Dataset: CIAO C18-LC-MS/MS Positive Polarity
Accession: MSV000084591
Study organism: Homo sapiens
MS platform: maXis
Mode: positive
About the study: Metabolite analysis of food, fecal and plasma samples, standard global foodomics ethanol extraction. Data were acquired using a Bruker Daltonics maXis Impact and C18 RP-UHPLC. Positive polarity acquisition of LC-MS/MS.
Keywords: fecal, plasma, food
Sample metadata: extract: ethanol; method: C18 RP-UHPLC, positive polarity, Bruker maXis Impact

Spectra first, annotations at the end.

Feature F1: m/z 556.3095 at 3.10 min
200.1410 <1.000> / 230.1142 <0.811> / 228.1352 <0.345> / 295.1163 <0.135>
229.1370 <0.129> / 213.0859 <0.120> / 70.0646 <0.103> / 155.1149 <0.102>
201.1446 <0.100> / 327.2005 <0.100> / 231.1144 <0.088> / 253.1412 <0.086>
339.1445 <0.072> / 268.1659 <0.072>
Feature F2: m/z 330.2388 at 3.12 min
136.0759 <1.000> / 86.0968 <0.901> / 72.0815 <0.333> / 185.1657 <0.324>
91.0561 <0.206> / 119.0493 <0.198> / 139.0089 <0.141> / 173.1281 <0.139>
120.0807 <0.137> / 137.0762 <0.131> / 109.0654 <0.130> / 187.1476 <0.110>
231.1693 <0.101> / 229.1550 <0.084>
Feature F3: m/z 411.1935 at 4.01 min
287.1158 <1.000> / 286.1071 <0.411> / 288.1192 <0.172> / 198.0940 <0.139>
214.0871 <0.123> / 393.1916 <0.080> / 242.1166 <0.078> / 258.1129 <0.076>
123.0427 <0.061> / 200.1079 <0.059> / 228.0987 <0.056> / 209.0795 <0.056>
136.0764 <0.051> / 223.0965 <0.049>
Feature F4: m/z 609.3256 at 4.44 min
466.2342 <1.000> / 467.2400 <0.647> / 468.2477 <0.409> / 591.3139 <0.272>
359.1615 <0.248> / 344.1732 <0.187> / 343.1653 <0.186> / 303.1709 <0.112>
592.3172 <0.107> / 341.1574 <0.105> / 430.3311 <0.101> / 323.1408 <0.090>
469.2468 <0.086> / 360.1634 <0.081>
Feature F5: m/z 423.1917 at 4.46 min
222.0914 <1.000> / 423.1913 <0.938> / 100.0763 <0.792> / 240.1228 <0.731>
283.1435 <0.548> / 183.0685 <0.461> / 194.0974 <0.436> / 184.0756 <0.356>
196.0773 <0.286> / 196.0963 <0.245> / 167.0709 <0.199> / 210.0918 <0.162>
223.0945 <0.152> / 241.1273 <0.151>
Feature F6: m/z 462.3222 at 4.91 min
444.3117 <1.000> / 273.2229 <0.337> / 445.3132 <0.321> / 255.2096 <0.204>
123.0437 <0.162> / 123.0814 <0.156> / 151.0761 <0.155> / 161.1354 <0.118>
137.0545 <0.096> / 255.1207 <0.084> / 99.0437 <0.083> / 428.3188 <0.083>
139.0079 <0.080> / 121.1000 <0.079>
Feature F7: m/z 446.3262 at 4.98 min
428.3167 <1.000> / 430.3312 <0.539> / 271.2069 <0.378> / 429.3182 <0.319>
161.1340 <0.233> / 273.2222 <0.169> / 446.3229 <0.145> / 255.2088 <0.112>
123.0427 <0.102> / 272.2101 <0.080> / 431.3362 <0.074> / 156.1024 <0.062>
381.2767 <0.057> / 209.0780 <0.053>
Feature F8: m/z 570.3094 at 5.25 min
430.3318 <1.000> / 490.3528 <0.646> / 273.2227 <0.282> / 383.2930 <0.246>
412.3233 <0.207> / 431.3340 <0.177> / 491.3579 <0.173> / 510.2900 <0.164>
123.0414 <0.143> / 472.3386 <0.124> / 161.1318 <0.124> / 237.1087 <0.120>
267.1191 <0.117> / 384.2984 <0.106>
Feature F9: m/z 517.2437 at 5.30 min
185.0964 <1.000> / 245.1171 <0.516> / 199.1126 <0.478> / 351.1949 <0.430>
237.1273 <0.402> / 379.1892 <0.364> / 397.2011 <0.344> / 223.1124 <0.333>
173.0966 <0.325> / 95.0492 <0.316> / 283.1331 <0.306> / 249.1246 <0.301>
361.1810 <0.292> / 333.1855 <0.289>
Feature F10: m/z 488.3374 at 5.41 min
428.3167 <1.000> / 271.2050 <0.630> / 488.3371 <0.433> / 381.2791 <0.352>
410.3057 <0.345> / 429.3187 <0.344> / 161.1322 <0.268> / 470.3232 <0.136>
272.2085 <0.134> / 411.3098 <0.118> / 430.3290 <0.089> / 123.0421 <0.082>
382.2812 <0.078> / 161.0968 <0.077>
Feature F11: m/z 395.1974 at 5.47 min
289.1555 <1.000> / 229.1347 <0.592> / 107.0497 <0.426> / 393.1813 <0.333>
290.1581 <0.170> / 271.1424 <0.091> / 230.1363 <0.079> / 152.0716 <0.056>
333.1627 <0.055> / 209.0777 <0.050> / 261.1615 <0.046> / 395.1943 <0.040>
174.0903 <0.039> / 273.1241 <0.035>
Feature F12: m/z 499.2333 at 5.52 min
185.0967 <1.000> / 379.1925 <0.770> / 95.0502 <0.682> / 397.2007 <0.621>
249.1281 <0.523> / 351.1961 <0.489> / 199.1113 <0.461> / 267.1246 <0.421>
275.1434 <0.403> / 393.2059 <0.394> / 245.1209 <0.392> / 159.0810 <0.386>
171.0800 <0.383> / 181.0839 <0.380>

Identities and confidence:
F1 (556.3095): Ion C24H42N7O8+, likely [M+H]+ of C24H41N7O8; structure open.
Fragment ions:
- 70.0646: C4H8N+
- 213.0859: C7H11N5O3+•
- 228.1352: C10H18N3O3+
- 230.1142: C9H16N3O4+
- 253.1412: C10H17N6O2+
- 268.1659: C13H22N3O3+
- 295.1163: C11H15N6O4+
- 339.1445: C17H23O7+
Structure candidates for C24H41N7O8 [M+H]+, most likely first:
- CCC(C)C(NC(=O)C(N)CC(N)=O)C(=O)NC(C(=O)N1CCCC1C(=O)NC(CC(N)=O)C(=O)O)C(C)C (in silico), p=0.14
- CC(C)CC(NC(=O)C(N)CC(N)=O)C(=O)NC(C(=O)N1CCCC1C(=O)NC(CC(N)=O)C(=O)O)C(C)C (in silico), p=0.05
- CC(NC(=O)CN)C(=O)NC(C(=O)NC(C(=O)N1CCCC1C(=O)NC(CC(N)=O)C(=O)O)C(C)C)C(C)C, p=0.04
- not listed, p=0.77
F2 (330.2388): Ion C16H32N3O4+, likely [M+H]+ of C16H31N3O4; structure open.
Fragment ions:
- 72.0815: C4H10N+
- 86.0968: C5H12N+
- 109.0654: C7H9O+
- 119.0493: C8H7O+
- 120.0807: C8H10N+
- 136.0759: C8H10NO+
- 173.1281: C8H17N2O2+
- 185.1657: C10H21N2O+
- 187.1476: C14H19+
- 229.1550: C11H21N2O3+
F3 (411.1935): Unknown.
F4 (609.3256): Ion C33H45N4O7+, likely [M+H]+ of C33H44N4O7; structure open.
Fragment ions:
- 303.1709: C17H23N2O3+
- 323.1408: C19H19N2O3+
- 343.1653: C19H23N2O4+
- 344.1732: C19H24N2O4+•
- 359.1615: C19H23N2O5+
- 466.2342: C26H32N3O5+
F5 (423.1917): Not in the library, but it fragments like Carvedilol (COc1ccccc1OCCNCC(O)COc1cccc2[nH]c3ccccc3c12) offset by +15.9949 = +O. 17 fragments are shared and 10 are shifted. So [M+H]+ of C24H26N2O5. The scaffold is a hypothesis.
Fragment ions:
- 100.0763: C5H10NO+
- 167.0709: C9H11O3+
- 183.0685: C12H9NO+•
- 184.0756: C12H10NO+
- 194.0974: C14H12N+
- 196.0963: C10H14NO3+
- 210.0918: C14H12NO+
- 222.0914: C15H12NO+
- 240.1228: C12H18NO4+
- 423.1913: C24H27N2O5+ (precursor)
F6 (462.3222): Ion formula C27H44NO5+; adduct and structure open. Class: Steroids and steroid derivatives.
Fragment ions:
- 99.0437: C5H7O2+
- 151.0761: C9H11O2+
- 444.3117: C27H42NO4+ (H2O lost)
F7 (446.3262): Ion formula C27H44NO4+; adduct and structure open.
Fragment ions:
- 156.1024: C8H14NO2+
- 271.2069: C19H27O+
- 273.2222: C19H29O+
- 428.3167: C27H42NO3+ (H2O lost)
- 446.3229: C27H44NO4+ (precursor)
F8 (570.3094): Ion C29H48NO8S+, likely [M+H]+ of C29H47NO8S; structure open.
Fragment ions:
- 273.2227: C19H29O+
- 412.3233: C27H42NO2+
- 430.3318: C27H44NO3+
- 490.3528: C29H48NO5+ (SO3 lost)
- 510.2900: C27H44NO6S+ (C2H4O2 lost)
F9 (517.2437): Ion C28H37O9+, likely [M+H]+ of C28H36O9; structure open.
Fragment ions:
- 95.0492: C6H7O+
- 173.0966: C12H13O+
- 185.0964: C13H13O+
- 199.1126: C14H15O+
- 223.1124: C16H15O+
- 237.1273: C17H17O+
- 245.1171: C15H17O3+
- 283.1331: C18H19O3+
- 333.1855: C23H25O2+
- 397.2011: C24H29O5+
F10 (488.3374): Ion C29H46NO5+, likely [M+H]+ of C29H45NO5; structure open. Class: Steroids and steroid derivatives.
Fragment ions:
- 161.0968: C11H13O+
- 161.1322: C12H17+
- 381.2791: C26H37O2+
- 410.3057: C27H40NO2+ (C2H6O3 lost)
- 428.3167: C27H42NO3+ (C2H4O2 lost)
- 488.3371: C29H46NO5+ (precursor)
F11 (395.1974): Ion C23H27N2O4+, likely [M+H]+ of C23H26N2O4; structure open.
Fragment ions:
- 107.0497: C7H7O+
- 152.0716: C8H10NO2+
- 229.1347: C14H17N2O+
- 289.1555: C16H21N2O3+
- 395.1943: C23H27N2O4+ (precursor)
F12 (499.2333): Ion formula C28H35O8+; adduct and structure open.
Fragment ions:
- 95.0502: C6H7O+
- 159.0810: C11H11O+
- 171.0800: C12H11O+
- 185.0967: C13H13O+
- 199.1113: C14H15O+
- 249.1281: C18H17O+
- 275.1434: C20H19O+
- 351.1961: C23H27O3+
- 379.1925: C24H27O4+
- 393.2059: C25H29O4+
- 397.2007: C24H29O5+
